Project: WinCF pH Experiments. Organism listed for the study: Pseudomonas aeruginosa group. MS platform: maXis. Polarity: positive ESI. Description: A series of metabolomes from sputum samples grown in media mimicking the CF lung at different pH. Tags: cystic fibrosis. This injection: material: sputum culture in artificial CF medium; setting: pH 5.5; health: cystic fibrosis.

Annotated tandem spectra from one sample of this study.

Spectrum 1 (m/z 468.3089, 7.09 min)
79.0613	141
86.0983	136
97.0977	141
109.0975	173
112.1108	236
133.0965	132
137.1261	184
142.0252	132	C2H9NO4P+
144.0027	154
167.0879	149
191.1401	132
216.0616	192	C5H15NO6P+
253.2514	223	C17H33O+
296.2933	300	C19H38NO+
297.2936	138
327.2908	999	C20H39O3+
327.3629	156
328.2957	192
Call: Level 3: LPE 17:0 | C22H46NO7P | [M+H]+. The spectrum gives chain length, not branching or attachment site.

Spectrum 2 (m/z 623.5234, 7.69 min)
321.2410	578
322.2445	158
323.2208	107
323.2570	999
324.2612	278
324.3018	32
325.2380	52	C19H33O4+
327.2323	47
351.2437	30
Call: Ion formula C36H72NaO6+; adduct and structure open.

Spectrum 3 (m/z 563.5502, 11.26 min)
132.0984	86
247.1662	129
280.3014	78	C19H38N+
281.2995	230
282.2788	999	C18H36NO+
283.2829	192
284.2926	82	C18H38NO+
299.3051	440	C18H39N2O+
300.3137	123
307.3108	450	C20H39N2+
308.2944	973	C20H38NO+
309.2977	293
310.3059	106
325.3224	310	C20H41N2O+
326.3198	194
522.5714	112
561.4448	112
563.5449	158	precursor
Call: Ion formula C36H71N2O2+; adduct and structure open.

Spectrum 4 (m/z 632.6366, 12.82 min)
83.0927	121
93.0873	125
135.1156	108
192.1338	117
250.2537	166	C17H32N+
252.2713	185
264.2692	999	C18H34N+
277.2238	123
282.2829	444
323.2119	108
378.9702	138
382.2860	116
449.3692	114
531.4749	129
559.4672	110
629.4250	110
630.5446	207
630.5606	123
Call: [M+H-H2O]+ of Cer 18:1;O2/24:0, C42H83NO3 (rule-based lipid annotation). Double-bond positions are not determined.
